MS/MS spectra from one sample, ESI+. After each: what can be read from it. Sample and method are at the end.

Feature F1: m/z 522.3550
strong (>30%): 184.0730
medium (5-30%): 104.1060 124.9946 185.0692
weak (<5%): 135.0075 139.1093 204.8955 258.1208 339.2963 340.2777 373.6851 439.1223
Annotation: Level 3: LPC 18:1 | C26H52NO7P | [M+H]+. Elutes at 365 s.
Annotated peaks: 104.1060 C5H14NO+; 184.0730 C5H15NO4P+

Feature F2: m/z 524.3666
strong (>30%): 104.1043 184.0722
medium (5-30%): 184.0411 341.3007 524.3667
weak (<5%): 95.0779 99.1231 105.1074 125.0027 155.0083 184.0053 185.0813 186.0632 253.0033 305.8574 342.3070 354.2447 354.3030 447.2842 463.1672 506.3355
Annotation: The ion is C26H55NO7P+. Likely class: Glycerophospholipids. Confidence 1.00. Elutes at 388 s.
Annotated peaks: 184.0722 C5H15NO4P+; 185.0813 C9H13O4+; 524.3667 C26H55NO7P+ precursor

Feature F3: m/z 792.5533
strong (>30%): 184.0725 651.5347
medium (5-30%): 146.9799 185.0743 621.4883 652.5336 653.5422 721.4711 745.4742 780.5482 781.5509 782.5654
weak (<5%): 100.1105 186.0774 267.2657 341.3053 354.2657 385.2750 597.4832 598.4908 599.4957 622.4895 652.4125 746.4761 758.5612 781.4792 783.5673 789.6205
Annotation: The ion is C45H79NO8P+. Likely class: Glycerophospholipids. Confidence 0.97. Elutes at 482 s.
Annotated peaks: 184.0725 C5H15NO4P+; 651.5347 C43H71O4+

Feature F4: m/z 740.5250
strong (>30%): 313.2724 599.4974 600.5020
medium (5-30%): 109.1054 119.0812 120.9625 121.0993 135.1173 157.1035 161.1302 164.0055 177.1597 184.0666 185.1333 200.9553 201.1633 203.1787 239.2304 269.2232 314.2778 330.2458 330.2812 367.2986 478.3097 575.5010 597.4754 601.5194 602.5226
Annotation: The ion is C41H75NO8P+. Likely class: Glycerophospholipids. Confidence 0.96. Elutes at 429 s.
Annotated peaks: 135.1173 C10H15+; 185.1333 C14H17+; 201.1633 C15H21+; 203.1787 C15H23+; 313.2724 C19H37O3+; 330.2812 C22H36NO+; 478.3097 C27H45NO4P+; 575.5010 C37H67O4+; 601.5194 C39H69O4+

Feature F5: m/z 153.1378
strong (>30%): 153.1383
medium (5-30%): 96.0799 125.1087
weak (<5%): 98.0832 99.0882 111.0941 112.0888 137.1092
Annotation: The ion is C9H17N2+. Likely class: Azepanes. Confidence 1.00. Elutes at 612 s.
Annotated peaks: 96.0799 C6H10N+; 125.1087 C7H13N2+; 153.1383 C9H17N2+ precursor

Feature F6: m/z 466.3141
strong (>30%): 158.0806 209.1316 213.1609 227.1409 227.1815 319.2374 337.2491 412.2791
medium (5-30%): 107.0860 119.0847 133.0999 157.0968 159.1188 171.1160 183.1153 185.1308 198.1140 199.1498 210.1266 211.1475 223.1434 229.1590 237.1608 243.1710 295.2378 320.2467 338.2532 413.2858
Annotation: Level 3: C26H43NO6 | [M+H]+ | glycocholic acid or isomer | CC(CCC(=O)NCC(=O)O)C1CCC2C3C(O)CC4CC(O)CCC4(C)C3CC(O)C12C. (Lipids and lipid-like molecules > Steroids and steroid derivatives). Elutes at 274 s.
Annotated peaks: 107.0860 C8H11+; 119.0847 C9H11+; 133.0999 C10H13+; 158.0806 C7H12NO3+; 171.1160 C13H15+; 183.1153 C14H15+; 185.1308 C14H17+; 209.1316 C16H17+; 211.1475 C16H19+; 227.1409 C16H19O+; 229.1590 C16H21O+; 337.2491 C24H33O+; 413.2858 C23H41O6+

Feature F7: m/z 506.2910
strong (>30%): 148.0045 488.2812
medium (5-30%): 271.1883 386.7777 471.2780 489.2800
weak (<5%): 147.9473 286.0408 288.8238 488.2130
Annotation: C26H45NNaO5S+; most likely C26H45NO5S as [M+Na]+. No structure assigned. Likely class: Steroids and steroid derivatives. Confidence 0.97. Elutes at 320 s.
Annotated peaks: 488.2812 C26H43NNaO4S+
Candidates for C26H45NO5S [M+Na]+, with the chance of each: CC(CCC(=O)NCCS(=O)(=O)O)C1CCC2C3C(O)CC4CCCCC4(C)C3CCC12C: 0.08; CC(CCC(=O)NCCS(=O)(=O)O)C1CCC2C3CCC4CC(O)CCC4(C)C3CC(C)C12: 0.04; other: 0.88

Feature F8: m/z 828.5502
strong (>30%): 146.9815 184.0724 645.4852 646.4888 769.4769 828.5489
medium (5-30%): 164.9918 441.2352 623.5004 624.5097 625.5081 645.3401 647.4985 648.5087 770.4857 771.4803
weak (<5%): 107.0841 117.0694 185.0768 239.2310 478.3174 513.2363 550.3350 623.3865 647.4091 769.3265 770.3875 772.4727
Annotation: The ion is C46H80NNaO8P+. Likely class: Glycerophospholipids. Confidence 0.98. Elutes at 467 s.
Annotated peaks: 146.9815 C2H5NaO4P+; 164.9918 C2H7NaO5P+; 513.2363 C27H39NaO6P+; 769.4769 C43H71NaO8P+; 828.5489 C46H80NNaO8P+ precursor

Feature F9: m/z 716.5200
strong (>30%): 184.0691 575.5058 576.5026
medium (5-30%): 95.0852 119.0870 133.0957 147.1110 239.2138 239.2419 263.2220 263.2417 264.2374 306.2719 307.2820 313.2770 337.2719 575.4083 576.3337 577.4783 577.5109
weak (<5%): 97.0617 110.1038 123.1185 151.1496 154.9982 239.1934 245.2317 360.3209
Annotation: The ion is C39H75NO8P+. Likely class: Glycerophospholipids. Confidence 1.00. Elutes at 464 s.
Annotated peaks: 95.0852 C7H11+; 263.2220 C14H31O4+; 337.2719 C21H37O3+; 575.4083 C31H60O7P+; 575.5058 C37H67O4+

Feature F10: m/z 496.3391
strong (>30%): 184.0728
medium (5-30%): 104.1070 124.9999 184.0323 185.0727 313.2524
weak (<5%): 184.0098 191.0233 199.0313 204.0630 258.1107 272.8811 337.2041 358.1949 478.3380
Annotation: lysophosphatidylcholine; LPC 16:0; C24H50NO7P; [M+H]+. Branching and the place of the chain on the backbone are not determined. Elutes at 357 s.
Annotated peaks: 104.1070 C5H14NO+; 124.9999 C2H6O4P+; 184.0728 C5H15NO4P+; 313.2524 C22H33O+

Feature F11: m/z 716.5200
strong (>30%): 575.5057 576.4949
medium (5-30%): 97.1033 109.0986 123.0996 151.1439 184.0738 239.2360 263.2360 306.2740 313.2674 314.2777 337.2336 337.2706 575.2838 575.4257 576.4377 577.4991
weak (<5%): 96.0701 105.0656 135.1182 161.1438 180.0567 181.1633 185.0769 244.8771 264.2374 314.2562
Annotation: The ion is C39H75NO8P+. Likely class: Glycerophospholipids. Confidence 0.98. Elutes at 431 s.
Annotated peaks: 239.2360 C16H31O+; 263.2360 C18H31O+; 337.2336 C20H33O4+; 337.2706 C21H37O3+; 575.5057 C37H67O4+; 576.4377 C31H63NO6P+

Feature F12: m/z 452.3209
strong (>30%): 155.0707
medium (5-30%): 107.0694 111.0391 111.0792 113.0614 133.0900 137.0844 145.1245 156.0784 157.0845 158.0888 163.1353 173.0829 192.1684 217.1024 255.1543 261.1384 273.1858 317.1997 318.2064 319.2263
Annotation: The ion is C22H46NO8+. Confidence 1.00. Elutes at 370 s.
Annotated peaks: 107.0694 C4H11O3+; 111.0792 C7H11O+; 155.0707 C8H11O3+; 157.0845 C8H13O3+; 319.2263 C20H31O3+

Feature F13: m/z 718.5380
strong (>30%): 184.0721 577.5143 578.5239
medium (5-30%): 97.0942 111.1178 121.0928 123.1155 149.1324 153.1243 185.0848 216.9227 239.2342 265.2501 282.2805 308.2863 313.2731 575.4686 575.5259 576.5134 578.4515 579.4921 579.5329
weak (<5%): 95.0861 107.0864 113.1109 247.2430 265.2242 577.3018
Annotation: The ion is C39H77NO8P+. Likely class: Glycerophospholipids. Confidence 1.00. Elutes at 510 s.
Annotated peaks: 95.0861 C7H11+; 107.0864 C8H11+; 111.1178 C8H15+; 123.1155 C9H15+; 149.1324 C11H17+; 184.0721 C5H15NO4P+; 239.2342 C16H31O+; 247.2430 C18H31+; 265.2501 C18H33O+; 282.2805 C18H36NO+; 313.2731 C19H37O3+; 575.4686 C36H63O5+; 577.5143 C37H69O4+; 578.4515 C31H65NO6P+; 578.5239 C33H73NO4P+; 579.5329 C37H71O4+

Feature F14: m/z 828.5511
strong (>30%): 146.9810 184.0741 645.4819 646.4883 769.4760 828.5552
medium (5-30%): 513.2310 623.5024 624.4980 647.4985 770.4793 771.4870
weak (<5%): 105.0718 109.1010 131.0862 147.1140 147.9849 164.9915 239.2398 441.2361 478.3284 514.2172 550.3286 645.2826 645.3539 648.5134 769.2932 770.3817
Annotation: The ion is C46H80NNaO8P+. Likely class: Glycerophospholipids. Confidence 0.98. Elutes at 437 s.
Annotated peaks: 146.9810 C2H5NaO4P+; 645.3539 C34H55NaO8P+; 769.4760 C43H71NaO8P+; 770.4793 C42H70NNaO8P+; 771.4870 C43H73NaO8P+; 828.5552 C46H80NNaO8P+ precursor

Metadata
Source given for the study: animalia
MS platform: maXis
Preparation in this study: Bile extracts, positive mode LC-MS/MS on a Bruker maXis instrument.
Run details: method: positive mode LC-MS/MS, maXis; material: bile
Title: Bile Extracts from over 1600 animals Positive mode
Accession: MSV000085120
